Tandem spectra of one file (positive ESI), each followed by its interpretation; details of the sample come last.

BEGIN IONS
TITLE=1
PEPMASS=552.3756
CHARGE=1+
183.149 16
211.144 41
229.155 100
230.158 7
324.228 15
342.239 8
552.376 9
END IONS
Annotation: C28H50N5O6+; most likely C28H49N5O6 as [M+H]+. No structure assigned. Class: Carboxylic acids and derivatives. (p = 0.98). It comes off at 3.8 min.
Possible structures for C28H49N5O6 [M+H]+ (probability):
- CC(C)CC(N)C(=O)N1CCCC1C(=O)NC(CC(C)C)C(=O)N1CCCC1C(=O)NC(CC(C)C)C(=O)O, p=33%
- CCC(C)C(N)C(=O)N1CCCC1C(=O)NC(C(=O)N1CCCC1C(=O)NC(C(=O)O)C(C)CC)C(C)CC (in silico), p=10%
- other, p=57%
Peaks:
- m/z 552.376 precursor
- m/z 342.239 C17H32N3O4+
- m/z 324.228 C17H30N3O3+
- m/z 229.155 C11H21N2O3+
- m/z 211.144 C11H19N2O2+
- m/z 183.149 C10H19N2O+

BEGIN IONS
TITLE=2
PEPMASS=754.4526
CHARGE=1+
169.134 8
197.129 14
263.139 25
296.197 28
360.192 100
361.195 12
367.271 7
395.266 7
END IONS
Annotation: Ion formula C39H60N7O8+; adduct and structure open. Class: Polypeptides. (p = 0.92). It comes off at 3.9 min.
Peaks:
- m/z 296.197 C15H26N3O3+
- m/z 263.139 C14H19N2O3+
- m/z 197.129 C10H17N2O2+
- m/z 169.134 C9H17N2O+

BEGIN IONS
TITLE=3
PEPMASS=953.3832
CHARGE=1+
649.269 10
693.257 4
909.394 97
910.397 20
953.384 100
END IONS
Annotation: No annotation. It comes off at 5.2 min.

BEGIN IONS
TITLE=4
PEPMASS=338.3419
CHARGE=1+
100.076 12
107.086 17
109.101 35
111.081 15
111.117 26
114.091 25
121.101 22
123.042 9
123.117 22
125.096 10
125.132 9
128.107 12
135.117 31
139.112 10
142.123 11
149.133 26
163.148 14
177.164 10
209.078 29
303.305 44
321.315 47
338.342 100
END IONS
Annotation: [M+H]+ of C22H43NO. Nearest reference: FA 22:1 amide; the fit is partial. The chain is known only by its carbons and double bonds. It comes off at 8.3 min.
Peaks:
- m/z 338.342 precursor
- m/z 321.315 C22H41O+ (NH3 lost)
- m/z 303.305 C22H39+ (H2O + NH3 lost)
- m/z 177.164 C13H21+
- m/z 163.148 C12H19+
- m/z 149.133 C11H17+
- m/z 142.123 C8H16NO+
- m/z 139.112 C9H15O+
- m/z 135.117 C10H15+
- m/z 128.107 C7H14NO+
- m/z 125.132 C9H17+
- m/z 123.117 C9H15+
- m/z 121.101 C9H13+
- m/z 114.091 C6H12NO+
- m/z 111.117 C8H15+
- m/z 109.101 C8H13+

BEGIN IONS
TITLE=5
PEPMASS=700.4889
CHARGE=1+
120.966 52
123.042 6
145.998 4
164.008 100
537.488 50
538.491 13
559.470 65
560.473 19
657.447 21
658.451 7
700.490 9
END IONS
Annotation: C36H72NNaO8P+; most likely C36H72NO8P as [M+Na]+. No structure assigned. Class: Glycerophospholipids. (p = 0.98). It comes off at 8.4 min.
Peaks:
- m/z 700.490 precursor
- m/z 657.447 C34H67NaO8P+ (C2H5N lost)
- m/z 559.470 C34H64NaO4+
- m/z 537.488 C34H65O4+
- m/z 164.008 C2H8NNaO4P+
- m/z 145.998 C2H6NNaO3P+
- m/z 123.042 C5H8NaO2+

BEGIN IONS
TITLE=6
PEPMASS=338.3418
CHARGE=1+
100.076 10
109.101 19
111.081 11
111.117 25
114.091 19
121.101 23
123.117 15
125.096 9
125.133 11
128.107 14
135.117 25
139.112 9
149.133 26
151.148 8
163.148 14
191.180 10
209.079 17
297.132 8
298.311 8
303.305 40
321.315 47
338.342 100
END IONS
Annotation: [M+H]+ of C22H43NO. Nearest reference: FA 22:1 amide; the fit is partial. Class: fatty acid amide. It comes off at 8.4 min.
Peaks:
- m/z 338.342 precursor
- m/z 321.315 C22H41O+ (NH3 lost)
- m/z 303.305 C22H39+ (H2O + NH3 lost)
- m/z 163.148 C12H19+
- m/z 151.148 C11H19+
- m/z 149.133 C11H17+
- m/z 139.112 C9H15O+
- m/z 135.117 C10H15+
- m/z 128.107 C7H14NO+
- m/z 125.133 C9H17+
- m/z 123.117 C9H15+
- m/z 121.101 C9H13+
- m/z 114.091 C6H12NO+
- m/z 111.117 C8H15+
- m/z 109.101 C8H13+

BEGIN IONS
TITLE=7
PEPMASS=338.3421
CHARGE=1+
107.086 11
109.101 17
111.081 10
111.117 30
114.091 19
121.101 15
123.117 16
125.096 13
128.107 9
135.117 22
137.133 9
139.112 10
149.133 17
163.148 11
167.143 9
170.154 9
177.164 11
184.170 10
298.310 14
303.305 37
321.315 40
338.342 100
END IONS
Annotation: C22H43NO, [M+H]+: FA 22:1 amide or an isomer (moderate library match). It comes off at 8.7 min.
Peaks:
- m/z 338.342 precursor
- m/z 321.315 C22H41O+ (NH3 lost)
- m/z 303.305 C22H39+ (H2O + NH3 lost)
- m/z 184.170 C11H22NO+
- m/z 177.164 C13H21+
- m/z 170.154 C10H20NO+
- m/z 167.143 C11H19O+
- m/z 163.148 C12H19+
- m/z 149.133 C11H17+
- m/z 139.112 C9H15O+
- m/z 137.133 C10H17+
- m/z 135.117 C10H15+
- m/z 128.107 C7H14NO+
- m/z 125.096 C8H13O+
- m/z 123.117 C9H15+
- m/z 121.101 C9H13+
- m/z 114.091 C6H12NO+
- m/z 111.117 C8H15+
- m/z 109.101 C8H13+
- m/z 107.086 C8H11+

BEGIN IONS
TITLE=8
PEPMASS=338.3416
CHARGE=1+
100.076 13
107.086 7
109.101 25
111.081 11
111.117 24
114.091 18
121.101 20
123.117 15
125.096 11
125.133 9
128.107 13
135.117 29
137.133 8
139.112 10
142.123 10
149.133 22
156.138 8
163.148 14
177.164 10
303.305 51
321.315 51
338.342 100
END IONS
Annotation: C22H44NO+; most likely C22H43NO as [M+H]+. No structure assigned. Class: Fatty Acyls. (p = 0.95). It comes off at 8.9 min.
Peaks:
- m/z 338.342 precursor
- m/z 321.315 C22H41O+ (NH3 lost)
- m/z 303.305 C22H39+ (H2O + NH3 lost)
- m/z 177.164 C13H21+
- m/z 163.148 C12H19+
- m/z 156.138 C9H18NO+
- m/z 149.133 C11H17+
- m/z 142.123 C8H16NO+
- m/z 139.112 C9H15O+
- m/z 137.133 C10H17+
- m/z 135.117 C10H15+
- m/z 128.107 C7H14NO+
- m/z 125.133 C9H17+
- m/z 125.096 C8H13O+
- m/z 123.117 C9H15+
- m/z 121.101 C9H13+
- m/z 114.091 C6H12NO+
- m/z 111.117 C8H15+
- m/z 111.081 C7H11O+
- m/z 109.101 C8H13+
- m/z 107.086 C8H11+
- m/z 100.076 C5H10NO+

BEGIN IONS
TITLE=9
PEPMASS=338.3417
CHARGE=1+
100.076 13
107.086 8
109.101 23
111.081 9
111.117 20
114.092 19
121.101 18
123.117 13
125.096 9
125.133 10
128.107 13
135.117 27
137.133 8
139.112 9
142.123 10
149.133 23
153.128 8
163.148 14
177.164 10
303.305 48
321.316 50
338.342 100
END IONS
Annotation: C22H43NO, seen as [M+H]+: FA 22:1 amide. The chain is known only by its carbons and double bonds. (fatty acid amide). It comes off at 9.0 min.
Peaks:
- m/z 338.342 precursor
- m/z 321.316 C22H41O+ (NH3 lost)
- m/z 303.305 C22H39+ (H2O + NH3 lost)
- m/z 177.164 C13H21+
- m/z 163.148 C12H19+
- m/z 153.128 C10H17O+
- m/z 149.133 C11H17+
- m/z 142.123 C8H16NO+
- m/z 139.112 C9H15O+
- m/z 137.133 C10H17+
- m/z 135.117 C10H15+
- m/z 128.107 C7H14NO+
- m/z 125.133 C9H17+
- m/z 123.117 C9H15+
- m/z 121.101 C9H13+
- m/z 114.092 C6H12NO+
- m/z 111.117 C8H15+
- m/z 109.101 C8H13+

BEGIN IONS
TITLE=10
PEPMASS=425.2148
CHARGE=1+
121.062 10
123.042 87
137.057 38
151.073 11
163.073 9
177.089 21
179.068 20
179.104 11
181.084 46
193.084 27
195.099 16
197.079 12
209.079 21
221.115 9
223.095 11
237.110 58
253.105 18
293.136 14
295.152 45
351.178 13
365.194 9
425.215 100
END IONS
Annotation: C20H34NaO8+; most likely C20H34O8 as [M+Na]+. No structure assigned. (p = 0.92). It comes off at 9.8 min.
Peaks:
- m/z 425.215 precursor
- m/z 365.194 C18H30NaO6+ (C2H4O2 lost)
- m/z 351.178 C17H28NaO6+ (C3H6O2 lost)
- m/z 295.152 C14H24NaO5+
- m/z 293.136 C14H22NaO5+
- m/z 253.105 C11H18NaO5+
- m/z 237.110 C11H18NaO4+
- m/z 223.095 C10H16NaO4+
- m/z 221.115 C11H18NaO3+
- m/z 209.079 C9H14NaO4+
- m/z 197.079 C8H14NaO4+
- m/z 195.099 C9H16NaO3+
- m/z 193.084 C9H14NaO3+
- m/z 181.084 C8H14NaO3+
- m/z 179.104 C9H16NaO2+
- m/z 179.068 C8H12NaO3+
- m/z 177.089 C9H14NaO2+
- m/z 163.073 C8H12NaO2+
- m/z 151.073 C7H12NaO2+
- m/z 137.057 C6H10NaO2+
- m/z 123.042 C5H8NaO2+
- m/z 121.062 C6H10NaO+

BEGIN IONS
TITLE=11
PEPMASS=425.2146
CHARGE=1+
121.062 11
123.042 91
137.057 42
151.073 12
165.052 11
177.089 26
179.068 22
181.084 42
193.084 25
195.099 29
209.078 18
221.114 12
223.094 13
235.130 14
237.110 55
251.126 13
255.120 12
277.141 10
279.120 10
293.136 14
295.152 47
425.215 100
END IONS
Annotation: C20H34NaO8+; most likely C20H34O8 as [M+Na]+. No structure assigned. (p = 0.92). It comes off at 9.9 min.
Peaks:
- m/z 425.215 precursor
- m/z 295.152 C14H24NaO5+
- m/z 293.136 C14H22NaO5+
- m/z 279.120 C13H20NaO5+
- m/z 277.141 C14H22NaO4+
- m/z 255.120 C11H20NaO5+
- m/z 251.126 C12H20NaO4+
- m/z 237.110 C11H18NaO4+
- m/z 235.130 C12H20NaO3+
- m/z 223.094 C10H16NaO4+
- m/z 221.114 C11H18NaO3+
- m/z 209.078 C9H14NaO4+
- m/z 195.099 C9H16NaO3+
- m/z 193.084 C9H14NaO3+
- m/z 181.084 C8H14NaO3+
- m/z 179.068 C8H12NaO3+
- m/z 177.089 C9H14NaO2+
- m/z 165.052 C7H10NaO3+
- m/z 151.073 C7H12NaO2+
- m/z 137.057 C6H10NaO2+
- m/z 123.042 C5H8NaO2+
- m/z 121.062 C6H10NaO+

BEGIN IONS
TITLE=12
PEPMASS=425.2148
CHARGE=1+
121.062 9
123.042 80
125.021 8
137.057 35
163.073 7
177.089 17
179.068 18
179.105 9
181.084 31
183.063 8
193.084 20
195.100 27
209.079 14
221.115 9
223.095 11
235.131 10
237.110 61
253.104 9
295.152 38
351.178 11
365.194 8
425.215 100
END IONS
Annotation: C20H34NaO8+; most likely C20H34O8 as [M+Na]+. No structure assigned. (p = 0.92). It comes off at 10.0 min.
Peaks:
- m/z 425.215 precursor
- m/z 365.194 C18H30NaO6+ (C2H4O2 lost)
- m/z 351.178 C17H28NaO6+ (C3H6O2 lost)
- m/z 295.152 C14H24NaO5+
- m/z 253.104 C11H18NaO5+
- m/z 237.110 C11H18NaO4+
- m/z 235.131 C12H20NaO3+
- m/z 223.095 C10H16NaO4+
- m/z 221.115 C11H18NaO3+
- m/z 209.079 C9H14NaO4+
- m/z 195.100 C9H16NaO3+
- m/z 193.084 C9H14NaO3+
- m/z 183.063 C7H12NaO4+
- m/z 181.084 C8H14NaO3+
- m/z 179.105 C9H16NaO2+
- m/z 179.068 C8H12NaO3+
- m/z 177.089 C9H14NaO2+
- m/z 163.073 C8H12NaO2+
- m/z 137.057 C6H10NaO2+
- m/z 125.021 C4H6NaO3+
- m/z 123.042 C5H8NaO2+
- m/z 121.062 C6H10NaO+

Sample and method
Organism: Mycobacterium sp. YR708
Acquired on: Q Exactive
Run details: strain: Mycobacterium sp. YR708; method: C18 reverse phase, positive mode, Q Exactive; extract: methanol-water (1:1); material: culture supernatant; medium: R2A
Dataset: Populus trees 153 microbial isolates
